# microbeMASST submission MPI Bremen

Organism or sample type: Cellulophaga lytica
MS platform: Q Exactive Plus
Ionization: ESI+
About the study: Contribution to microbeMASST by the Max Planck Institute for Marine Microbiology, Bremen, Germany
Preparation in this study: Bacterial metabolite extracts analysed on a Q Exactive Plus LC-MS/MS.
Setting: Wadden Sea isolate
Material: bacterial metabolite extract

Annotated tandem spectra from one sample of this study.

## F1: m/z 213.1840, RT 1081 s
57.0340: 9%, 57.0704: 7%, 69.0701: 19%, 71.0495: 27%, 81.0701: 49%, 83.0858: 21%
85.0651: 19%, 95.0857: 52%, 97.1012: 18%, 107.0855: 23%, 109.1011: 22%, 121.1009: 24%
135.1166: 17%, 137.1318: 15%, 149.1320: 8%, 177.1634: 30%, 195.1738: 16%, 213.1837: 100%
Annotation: Likely formula C13H24O2 ([M+H]+, ion C13H25O2+).
Assigned peaks: 57.0340: C3H5O+ loss of C10H20O | 57.0704: C4H9+ loss of C9H16O2 | 69.0701: C5H9+ loss of C8H16O2 | 71.0495: C4H7O+ loss of C9H18O | 81.0701: C6H9+ loss of C7H16O2 | 83.0858: C6H11+ loss of C7H14O2 | 85.0651: C5H9O+ loss of C8H16O | 95.0857: C7H11+ loss of C6H14O2 | 97.1012: C7H13+ loss of C6H12O2 | 107.0855: C8H11+ loss of C5H14O2 | 109.1011: C8H13+ loss of C5H12O2 | 135.1166: C10H15+ loss of C3H10O2 | 137.1318: C10H17+ loss of C3H8O2 | 149.1320: C11H17+ loss of C2H8O2 | 177.1634: C13H21+ loss of 2 H2O | 195.1738: C13H23O+ loss of H2O | 213.1837: C13H25O2+ precursor

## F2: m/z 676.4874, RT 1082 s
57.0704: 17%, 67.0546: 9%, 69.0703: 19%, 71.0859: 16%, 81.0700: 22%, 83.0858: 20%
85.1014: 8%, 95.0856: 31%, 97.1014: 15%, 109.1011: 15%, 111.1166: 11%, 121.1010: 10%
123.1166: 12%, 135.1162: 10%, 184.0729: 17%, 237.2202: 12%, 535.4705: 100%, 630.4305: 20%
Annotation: The ion is C36H71NO8P+.
Assigned peaks: 57.0704: C4H9+ | 67.0546: C5H7+ | 69.0703: C5H9+ | 71.0859: C5H11+ | 81.0700: C6H9+ | 83.0858: C6H11+ | 85.1014: C6H13+ | 95.0856: C7H11+ | 97.1014: C7H13+ | 109.1011: C8H13+ | 111.1166: C8H15+ | 121.1010: C9H13+ | 123.1166: C9H15+ | 135.1162: C10H15+ | 184.0729: C5H15NO4P+ | 237.2202: C16H29O+ | 535.4705: C34H63O4+ loss of C2H8NO4P

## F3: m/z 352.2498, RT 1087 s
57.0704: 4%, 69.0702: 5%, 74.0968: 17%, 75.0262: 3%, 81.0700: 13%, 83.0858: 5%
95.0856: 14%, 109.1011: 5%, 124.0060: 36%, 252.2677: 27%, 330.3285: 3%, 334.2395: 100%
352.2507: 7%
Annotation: The ion is C17H38NO4S+.
Assigned peaks: 69.0702: C5H9+ | 74.0968: C4H12N+ | 81.0700: C6H9+ | 83.0858: C6H11+ | 95.0856: C7H11+ | 109.1011: C8H13+ | 124.0060: C2H6NO3S+ | 252.2677: C17H34N+ loss of H4O4S | 334.2395: C17H36NO3S+ loss of H2O | 352.2507: C17H38NO4S+ precursor

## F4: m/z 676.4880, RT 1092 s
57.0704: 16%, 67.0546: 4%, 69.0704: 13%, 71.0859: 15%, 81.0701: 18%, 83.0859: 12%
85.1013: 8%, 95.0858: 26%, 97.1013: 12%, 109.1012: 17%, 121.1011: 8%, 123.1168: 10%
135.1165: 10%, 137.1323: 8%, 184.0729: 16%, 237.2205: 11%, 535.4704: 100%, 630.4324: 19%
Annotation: The ion is C36H71NO8P+.
Assigned peaks: 57.0704: C4H9+ | 67.0546: C5H7+ | 69.0704: C5H9+ | 71.0859: C5H11+ | 81.0701: C6H9+ | 83.0859: C6H11+ | 85.1013: C6H13+ | 95.0858: C7H11+ | 97.1013: C7H13+ | 109.1012: C8H13+ | 121.1011: C9H13+ | 123.1168: C9H15+ | 135.1165: C10H15+ | 137.1323: C10H17+ | 184.0729: C5H15NO4P+ | 237.2205: C16H29O+ | 535.4704: C34H63O4+ loss of C2H8NO4P

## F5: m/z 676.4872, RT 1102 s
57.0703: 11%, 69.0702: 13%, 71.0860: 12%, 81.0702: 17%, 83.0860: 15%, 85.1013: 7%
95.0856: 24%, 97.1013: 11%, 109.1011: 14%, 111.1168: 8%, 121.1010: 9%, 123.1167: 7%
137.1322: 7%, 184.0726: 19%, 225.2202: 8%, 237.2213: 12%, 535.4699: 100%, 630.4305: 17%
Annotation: The ion is C36H71NO8P+.
Assigned peaks: 57.0703: C4H9+ | 69.0702: C5H9+ | 71.0860: C5H11+ | 81.0702: C6H9+ | 83.0860: C6H11+ | 85.1013: C6H13+ | 95.0856: C7H11+ | 97.1013: C7H13+ | 109.1011: C8H13+ | 111.1168: C8H15+ | 121.1010: C9H13+ | 123.1167: C9H15+ | 137.1322: C10H17+ | 184.0726: C5H15NO4P+ | 225.2202: C15H29O+ | 237.2213: C16H29O+ | 535.4699: C34H63O4+ loss of C2H8NO4P

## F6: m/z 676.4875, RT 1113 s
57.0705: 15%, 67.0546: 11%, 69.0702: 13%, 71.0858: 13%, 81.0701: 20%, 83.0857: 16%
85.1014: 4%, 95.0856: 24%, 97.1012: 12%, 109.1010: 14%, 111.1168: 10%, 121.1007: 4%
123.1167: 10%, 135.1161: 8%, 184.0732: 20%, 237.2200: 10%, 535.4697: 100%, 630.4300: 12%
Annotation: The ion is C36H71NO8P+. Class: Glycerophospholipids.
Assigned peaks: 57.0705: C4H9+ | 67.0546: C5H7+ | 69.0702: C5H9+ | 71.0858: C5H11+ | 81.0701: C6H9+ | 83.0857: C6H11+ | 85.1014: C6H13+ | 95.0856: C7H11+ | 97.1012: C7H13+ | 109.1010: C8H13+ | 111.1168: C8H15+ | 121.1007: C9H13+ | 123.1167: C9H15+ | 135.1161: C10H15+ | 184.0732: C5H15NO4P+ | 237.2200: C16H29O+ | 535.4697: C34H63O4+ loss of C2H8NO4P

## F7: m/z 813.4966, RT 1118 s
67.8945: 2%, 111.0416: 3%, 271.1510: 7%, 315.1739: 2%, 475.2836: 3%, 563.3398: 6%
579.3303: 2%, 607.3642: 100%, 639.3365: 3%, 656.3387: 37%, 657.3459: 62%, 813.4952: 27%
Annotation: Unknown.

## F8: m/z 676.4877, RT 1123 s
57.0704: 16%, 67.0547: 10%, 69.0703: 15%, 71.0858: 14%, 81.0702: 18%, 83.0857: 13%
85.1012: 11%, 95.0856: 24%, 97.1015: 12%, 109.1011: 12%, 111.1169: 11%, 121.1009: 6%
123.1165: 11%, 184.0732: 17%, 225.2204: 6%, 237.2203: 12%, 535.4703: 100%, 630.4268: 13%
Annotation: The ion is C36H71NO8P+. Class: Glycerophospholipids.
Assigned peaks: 57.0704: C4H9+ | 67.0547: C5H7+ | 69.0703: C5H9+ | 71.0858: C5H11+ | 81.0702: C6H9+ | 83.0857: C6H11+ | 85.1012: C6H13+ | 95.0856: C7H11+ | 97.1015: C7H13+ | 109.1011: C8H13+ | 111.1169: C8H15+ | 121.1009: C9H13+ | 123.1165: C9H15+ | 184.0732: C5H15NO4P+ | 225.2204: C15H29O+ | 237.2203: C16H29O+ | 535.4703: C34H63O4+ loss of C2H8NO4P | 630.4268: C34H63O8P+•

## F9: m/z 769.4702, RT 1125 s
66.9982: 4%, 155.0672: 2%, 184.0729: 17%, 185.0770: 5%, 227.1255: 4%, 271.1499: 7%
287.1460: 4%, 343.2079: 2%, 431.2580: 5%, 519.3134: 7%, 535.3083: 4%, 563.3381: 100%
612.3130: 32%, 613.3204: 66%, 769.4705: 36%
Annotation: No annotation.

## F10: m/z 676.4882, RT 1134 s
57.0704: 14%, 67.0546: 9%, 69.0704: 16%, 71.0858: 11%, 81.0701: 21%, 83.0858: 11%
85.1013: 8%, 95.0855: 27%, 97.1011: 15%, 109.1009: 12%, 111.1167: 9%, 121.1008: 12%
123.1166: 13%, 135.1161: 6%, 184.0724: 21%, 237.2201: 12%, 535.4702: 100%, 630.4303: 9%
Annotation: The ion is C36H71NO8P+. Class: Glycerophospholipids.
Assigned peaks: 57.0704: C4H9+ | 67.0546: C5H7+ | 69.0704: C5H9+ | 71.0858: C5H11+ | 81.0701: C6H9+ | 83.0858: C6H11+ | 85.1013: C6H13+ | 95.0855: C7H11+ | 97.1011: C7H13+ | 109.1009: C8H13+ | 111.1167: C8H15+ | 121.1008: C9H13+ | 123.1166: C9H15+ | 135.1161: C10H15+ | 184.0724: C5H15NO4P+ | 237.2201: C16H29O+ | 535.4702: C34H63O4+ loss of C2H8NO4P

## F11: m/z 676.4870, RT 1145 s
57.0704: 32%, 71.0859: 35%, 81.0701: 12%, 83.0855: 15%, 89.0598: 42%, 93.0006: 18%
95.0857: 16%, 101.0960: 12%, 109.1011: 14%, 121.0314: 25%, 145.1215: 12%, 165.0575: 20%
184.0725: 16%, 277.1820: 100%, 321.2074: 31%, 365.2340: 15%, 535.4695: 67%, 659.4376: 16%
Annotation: The ion is C36H71NO8P+.
Assigned peaks: 57.0704: C4H9+ | 71.0859: C5H11+ | 81.0701: C6H9+ | 83.0855: C6H11+ | 95.0857: C7H11+ | 101.0960: C6H13O+ | 109.1011: C8H13+ | 145.1215: C8H17O2+ | 165.0575: C12H7N+• | 184.0725: C5H15NO4P+ | 277.1820: C20H23N+• | 321.2074: C22H27NO+• | 365.2340: C24H31NO2+•

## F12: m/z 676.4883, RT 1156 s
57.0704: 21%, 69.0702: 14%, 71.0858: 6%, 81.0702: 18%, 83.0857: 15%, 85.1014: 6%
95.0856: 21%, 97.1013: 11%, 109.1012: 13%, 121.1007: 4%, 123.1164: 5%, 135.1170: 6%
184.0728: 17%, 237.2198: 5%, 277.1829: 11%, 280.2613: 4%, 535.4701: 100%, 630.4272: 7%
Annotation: The ion is C36H71NO8P+.
Assigned peaks: 57.0704: C4H9+ | 69.0702: C5H9+ | 71.0858: C5H11+ | 81.0702: C6H9+ | 83.0857: C6H11+ | 85.1014: C6H13+ | 95.0856: C7H11+ | 97.1013: C7H13+ | 109.1012: C8H13+ | 121.1007: C9H13+ | 123.1164: C9H15+ | 135.1170: C10H15+ | 184.0728: C5H15NO4P+ | 277.1829: C20H23N+• | 535.4701: C34H63O4+ loss of C2H8NO4P

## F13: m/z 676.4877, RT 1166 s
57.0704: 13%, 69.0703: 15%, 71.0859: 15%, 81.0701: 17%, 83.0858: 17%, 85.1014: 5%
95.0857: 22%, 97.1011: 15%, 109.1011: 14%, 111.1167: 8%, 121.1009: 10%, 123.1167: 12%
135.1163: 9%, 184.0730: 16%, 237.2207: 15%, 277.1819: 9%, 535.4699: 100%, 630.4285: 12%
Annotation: The ion is C36H71NO8P+. Class: Glycerophospholipids.
Assigned peaks: 57.0704: C4H9+ | 69.0703: C5H9+ | 71.0859: C5H11+ | 81.0701: C6H9+ | 83.0858: C6H11+ | 85.1014: C6H13+ | 95.0857: C7H11+ | 97.1011: C7H13+ | 109.1011: C8H13+ | 111.1167: C8H15+ | 121.1009: C9H13+ | 123.1167: C9H15+ | 135.1163: C10H15+ | 184.0730: C5H15NO4P+ | 237.2207: C16H29O+ | 535.4699: C34H63O4+ loss of C2H8NO4P

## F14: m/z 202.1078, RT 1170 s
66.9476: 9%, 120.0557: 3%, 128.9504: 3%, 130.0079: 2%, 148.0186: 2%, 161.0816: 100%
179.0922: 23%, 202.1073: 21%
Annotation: The ion is C10H12N5+.
Assigned peaks: 161.0816: C8H9N4+ loss of C2H3N | 202.1073: C10H12N5+ precursor

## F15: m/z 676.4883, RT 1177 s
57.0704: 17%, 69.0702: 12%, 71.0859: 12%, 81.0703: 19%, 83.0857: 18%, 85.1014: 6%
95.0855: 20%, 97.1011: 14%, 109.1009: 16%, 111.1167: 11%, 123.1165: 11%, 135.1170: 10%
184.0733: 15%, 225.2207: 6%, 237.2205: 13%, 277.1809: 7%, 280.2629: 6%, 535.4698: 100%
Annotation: The ion is C36H71NO8P+.
Assigned peaks: 57.0704: C4H9+ | 69.0702: C5H9+ | 71.0859: C5H11+ | 81.0703: C6H9+ | 83.0857: C6H11+ | 85.1014: C6H13+ | 95.0855: C7H11+ | 97.1011: C7H13+ | 109.1009: C8H13+ | 111.1167: C8H15+ | 123.1165: C9H15+ | 135.1170: C10H15+ | 184.0733: C5H15NO4P+ | 225.2207: C15H29O+ | 237.2205: C16H29O+ | 280.2629: C18H34NO+ | 535.4698: C34H63O4+ loss of C2H8NO4P

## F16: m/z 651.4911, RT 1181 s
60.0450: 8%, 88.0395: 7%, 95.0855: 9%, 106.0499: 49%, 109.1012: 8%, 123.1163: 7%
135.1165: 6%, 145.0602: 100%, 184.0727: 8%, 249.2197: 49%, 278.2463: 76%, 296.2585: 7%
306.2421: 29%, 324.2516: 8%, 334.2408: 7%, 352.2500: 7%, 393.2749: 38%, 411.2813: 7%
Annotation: Likely formula C37H66N2O7 ([M+H]+, ion C37H67N2O7+).
Assigned peaks: 60.0450: C2H6NO+ | 88.0395: C3H6NO2+ | 95.0855: C7H11+ | 106.0499: C3H8NO3+ | 109.1012: C8H13+ | 123.1163: C9H15+ | 135.1165: C10H15+ | 145.0602: C5H9N2O3+ | 296.2585: C18H34NO2+ | 306.2421: C19H32NO2+ | 393.2749: C22H37N2O4+

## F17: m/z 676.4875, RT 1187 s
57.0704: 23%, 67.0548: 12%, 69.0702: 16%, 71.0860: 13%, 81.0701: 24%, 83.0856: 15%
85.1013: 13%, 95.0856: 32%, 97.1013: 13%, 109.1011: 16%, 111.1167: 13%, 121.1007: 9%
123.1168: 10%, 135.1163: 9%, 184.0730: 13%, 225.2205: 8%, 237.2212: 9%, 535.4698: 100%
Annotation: The ion is C36H71NO8P+. Class: Glycerophospholipids.
Assigned peaks: 57.0704: C4H9+ | 67.0548: C5H7+ | 69.0702: C5H9+ | 71.0860: C5H11+ | 81.0701: C6H9+ | 83.0856: C6H11+ | 85.1013: C6H13+ | 95.0856: C7H11+ | 97.1013: C7H13+ | 109.1011: C8H13+ | 111.1167: C8H15+ | 121.1007: C9H13+ | 123.1168: C9H15+ | 135.1163: C10H15+ | 184.0730: C5H15NO4P+ | 225.2205: C15H29O+ | 237.2212: C16H29O+ | 535.4698: C34H63O4+ loss of C2H8NO4P

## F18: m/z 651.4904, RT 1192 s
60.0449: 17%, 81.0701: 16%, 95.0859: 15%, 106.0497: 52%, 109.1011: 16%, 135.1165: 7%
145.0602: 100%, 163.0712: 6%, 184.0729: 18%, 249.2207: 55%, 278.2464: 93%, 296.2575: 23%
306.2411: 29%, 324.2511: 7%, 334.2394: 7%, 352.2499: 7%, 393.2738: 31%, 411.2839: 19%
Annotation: Likely formula C37H66N2O7 ([M+H]+, ion C37H67N2O7+). Class: Carboxylic acids and derivatives.
Assigned peaks: 60.0449: C2H6NO+ | 81.0701: C6H9+ | 95.0859: C7H11+ | 106.0497: C3H8NO3+ | 109.1011: C8H13+ | 135.1165: C10H15+ | 145.0602: C5H9N2O3+ | 163.0712: C5H11N2O4+ | 184.0729: C9H12O4+• | 249.2207: C17H29O+ | 296.2575: C18H34NO2+ | 393.2738: C22H37N2O4+ | 411.2839: C22H39N2O5+

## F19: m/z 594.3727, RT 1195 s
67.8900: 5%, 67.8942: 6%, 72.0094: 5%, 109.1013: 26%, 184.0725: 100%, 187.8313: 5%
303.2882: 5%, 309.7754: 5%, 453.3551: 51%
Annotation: The ion is C29H57NO9P+.
Assigned peaks: 109.1013: C8H13+ | 184.0725: C5H15NO4P+ | 303.2882: C18H39O3+

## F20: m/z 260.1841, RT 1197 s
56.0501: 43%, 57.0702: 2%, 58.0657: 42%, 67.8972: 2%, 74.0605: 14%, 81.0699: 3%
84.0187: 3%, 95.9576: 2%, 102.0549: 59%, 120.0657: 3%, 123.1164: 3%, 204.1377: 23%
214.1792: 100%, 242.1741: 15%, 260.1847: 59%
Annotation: The ion is C13H26NO4+.
Assigned peaks: 56.0501: C3H6N+ | 58.0657: C3H8N+ | 74.0605: C3H8NO+ loss of C10H18O3 | 102.0549: C4H8NO2+ loss of C9H18O2 | 214.1792: C12H24NO2+ loss of CH2O2 | 242.1741: C13H24NO3+ loss of H2O | 260.1847: C13H26NO4+ precursor

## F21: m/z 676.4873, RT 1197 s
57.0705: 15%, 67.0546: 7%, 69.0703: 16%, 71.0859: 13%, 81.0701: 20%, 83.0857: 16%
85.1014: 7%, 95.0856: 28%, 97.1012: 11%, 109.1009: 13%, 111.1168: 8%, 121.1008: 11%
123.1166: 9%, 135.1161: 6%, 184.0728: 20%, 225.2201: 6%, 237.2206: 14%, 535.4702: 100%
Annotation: The ion is C36H71NO8P+.
Assigned peaks: 57.0705: C4H9+ | 67.0546: C5H7+ | 69.0703: C5H9+ | 71.0859: C5H11+ | 81.0701: C6H9+ | 83.0857: C6H11+ | 85.1014: C6H13+ | 95.0856: C7H11+ | 97.1012: C7H13+ | 109.1009: C8H13+ | 111.1168: C8H15+ | 121.1008: C9H13+ | 123.1166: C9H15+ | 135.1161: C10H15+ | 184.0728: C5H15NO4P+ | 225.2201: C15H29O+ | 237.2206: C16H29O+ | 535.4702: C34H63O4+ loss of C2H8NO4P

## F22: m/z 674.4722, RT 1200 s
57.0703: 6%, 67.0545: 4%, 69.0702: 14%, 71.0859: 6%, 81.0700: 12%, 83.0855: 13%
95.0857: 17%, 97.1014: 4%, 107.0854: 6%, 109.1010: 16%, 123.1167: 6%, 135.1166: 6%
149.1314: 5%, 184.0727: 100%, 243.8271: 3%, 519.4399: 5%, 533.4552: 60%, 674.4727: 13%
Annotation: The ion is C36H69NO8P+.
Assigned peaks: 57.0703: C4H9+ | 69.0702: C5H9+ | 71.0859: C5H11+ | 81.0700: C6H9+ | 83.0855: C6H11+ | 95.0857: C7H11+ | 97.1014: C7H13+ | 107.0854: C8H11+ | 109.1010: C8H13+ | 123.1167: C9H15+ | 135.1166: C10H15+ | 149.1314: C11H17+ | 184.0727: C5H15NO4P+ | 519.4399: C33H59O4+ loss of C3H10NO4P | 533.4552: C34H61O4+ loss of C2H8NO4P | 674.4727: C36H69NO8P+ precursor

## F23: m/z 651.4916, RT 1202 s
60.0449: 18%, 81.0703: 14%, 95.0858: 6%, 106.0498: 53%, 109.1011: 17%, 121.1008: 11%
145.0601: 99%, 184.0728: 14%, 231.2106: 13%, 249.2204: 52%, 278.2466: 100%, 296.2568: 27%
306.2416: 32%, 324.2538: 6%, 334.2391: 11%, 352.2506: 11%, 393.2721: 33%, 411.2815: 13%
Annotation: Likely formula C37H66N2O7 ([M+H]+, ion C37H67N2O7+). Class: Carboxylic acids and derivatives.
Assigned peaks: 60.0449: C2H6NO+ | 81.0703: C6H9+ | 95.0858: C7H11+ | 106.0498: C3H8NO3+ | 109.1011: C8H13+ | 121.1008: C9H13+ | 145.0601: C5H9N2O3+ | 184.0728: C9H12O4+• | 231.2106: C17H27+ | 249.2204: C17H29O+ | 278.2466: C18H32NO+ | 306.2416: C19H32NO2+ | 324.2538: C19H34NO3+ | 334.2391: C23H30N2+• | 352.2506: C23H32N2O+•

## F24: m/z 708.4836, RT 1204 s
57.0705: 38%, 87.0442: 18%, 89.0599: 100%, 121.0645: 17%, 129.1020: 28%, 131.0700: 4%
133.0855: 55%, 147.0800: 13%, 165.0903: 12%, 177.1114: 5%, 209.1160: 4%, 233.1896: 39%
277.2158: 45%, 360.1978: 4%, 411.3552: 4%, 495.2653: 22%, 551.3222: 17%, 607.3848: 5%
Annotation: The ion is C36H70NO12+.
Assigned peaks: 57.0705: C4H9+ | 87.0442: C4H7O2+ | 89.0599: C4H9O2+ | 121.0645: C8H9O+ | 131.0700: C6H11O3+ | 133.0855: C6H13O3+ | 147.0800: C10H11O+ | 165.0903: C10H13O2+ | 177.1114: C8H17O4+ | 233.1896: C16H25O+ | 277.2158: C18H29O2+

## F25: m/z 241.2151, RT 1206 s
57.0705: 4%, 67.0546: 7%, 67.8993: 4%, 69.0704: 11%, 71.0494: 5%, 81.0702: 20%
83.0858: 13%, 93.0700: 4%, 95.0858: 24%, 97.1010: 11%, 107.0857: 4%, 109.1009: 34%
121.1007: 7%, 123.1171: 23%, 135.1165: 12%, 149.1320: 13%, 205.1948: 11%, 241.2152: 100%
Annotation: The ion is C15H29O2+.
Assigned peaks: 57.0705: C4H9+ loss of C11H20O2 | 67.0546: C5H7+ loss of C10H22O2 | 69.0704: C5H9+ loss of C10H20O2 | 71.0494: C4H7O+ loss of C11H22O | 81.0702: C6H9+ loss of C9H20O2 | 83.0858: C6H11+ loss of C9H18O2 | 93.0700: C7H9+ loss of C8H20O2 | 95.0858: C7H11+ loss of C8H18O2 | 97.1010: C7H13+ loss of C8H16O2 | 107.0857: C8H11+ loss of C7H18O2 | 109.1009: C8H13+ loss of C7H16O2 | 121.1007: C9H13+ loss of C6H16O2 | 123.1171: C9H15+ loss of C6H14O2 | 205.1948: C15H25+ loss of 2 H2O | 241.2152: C15H29O2+ precursor

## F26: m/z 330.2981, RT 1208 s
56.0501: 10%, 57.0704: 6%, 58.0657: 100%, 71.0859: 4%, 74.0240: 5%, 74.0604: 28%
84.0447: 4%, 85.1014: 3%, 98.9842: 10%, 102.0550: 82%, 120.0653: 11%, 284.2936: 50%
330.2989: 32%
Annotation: Likely formula C19H39NO3 ([M+H]+, ion C19H40NO3+). Class: Carboxylic acids and derivatives.
Assigned peaks: 56.0501: C3H6N+ | 57.0704: C4H9+ | 58.0657: C3H8N+ | 71.0859: C5H11+ | 74.0240: C2H4NO2+ | 74.0604: C3H8NO+ | 84.0447: C4H6NO+ | 102.0550: C4H8NO2+ | 120.0653: C4H10NO3+ | 284.2936: C18H38NO+ loss of CH2O2 | 330.2989: C19H40NO3+ precursor

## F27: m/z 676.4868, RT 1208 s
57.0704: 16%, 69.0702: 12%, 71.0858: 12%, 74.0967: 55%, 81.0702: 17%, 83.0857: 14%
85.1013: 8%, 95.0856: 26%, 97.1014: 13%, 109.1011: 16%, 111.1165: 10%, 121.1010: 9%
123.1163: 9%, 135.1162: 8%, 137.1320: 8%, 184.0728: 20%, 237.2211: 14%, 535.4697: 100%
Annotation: The ion is C36H71NO8P+.
Assigned peaks: 57.0704: C4H9+ | 69.0702: C5H9+ | 71.0858: C5H11+ | 74.0967: C4H12N+ | 81.0702: C6H9+ | 83.0857: C6H11+ | 85.1013: C6H13+ | 95.0856: C7H11+ | 97.1014: C7H13+ | 109.1011: C8H13+ | 111.1165: C8H15+ | 121.1010: C9H13+ | 123.1163: C9H15+ | 135.1162: C10H15+ | 137.1320: C10H17+ | 184.0728: C5H15NO4P+ | 237.2211: C16H29O+ | 535.4697: C34H63O4+ loss of C2H8NO4P

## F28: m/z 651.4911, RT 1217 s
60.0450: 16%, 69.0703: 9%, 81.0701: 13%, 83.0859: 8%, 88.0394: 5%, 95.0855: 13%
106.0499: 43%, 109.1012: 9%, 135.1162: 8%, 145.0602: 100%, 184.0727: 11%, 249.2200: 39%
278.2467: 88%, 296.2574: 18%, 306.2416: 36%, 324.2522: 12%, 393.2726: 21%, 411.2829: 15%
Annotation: Likely formula C37H66N2O7 ([M+H]+, ion C37H67N2O7+).
Assigned peaks: 60.0450: C2H6NO+ | 69.0703: C5H9+ | 81.0701: C6H9+ | 83.0859: C6H11+ | 88.0394: C3H6NO2+ | 95.0855: C7H11+ | 106.0499: C3H8NO3+ | 109.1012: C8H13+ | 135.1162: C10H15+ | 145.0602: C5H9N2O3+ | 184.0727: C9H12O4+• | 249.2200: C17H29O+ | 278.2467: C18H32NO+ | 296.2574: C18H34NO2+ | 306.2416: C19H32NO2+ | 324.2522: C19H34NO3+

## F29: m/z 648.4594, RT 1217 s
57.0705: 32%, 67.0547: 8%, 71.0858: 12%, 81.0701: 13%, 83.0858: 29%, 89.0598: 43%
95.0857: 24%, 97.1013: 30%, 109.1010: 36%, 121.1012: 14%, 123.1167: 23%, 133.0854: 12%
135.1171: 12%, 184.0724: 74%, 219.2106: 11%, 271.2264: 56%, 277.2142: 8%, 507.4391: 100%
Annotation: The ion is C34H67NO8P+. Class: Glycerophospholipids.
Assigned peaks: 57.0705: C4H9+ | 67.0547: C5H7+ | 71.0858: C5H11+ | 81.0701: C6H9+ | 83.0858: C6H11+ | 95.0857: C7H11+ | 97.1013: C7H13+ | 109.1010: C8H13+ | 121.1012: C9H13+ | 123.1167: C9H15+ | 135.1171: C10H15+ | 184.0724: C5H15NO4P+ | 219.2106: C16H27+ | 271.2264: C16H31O3+ | 507.4391: C32H59O4+ loss of C2H8NO4P
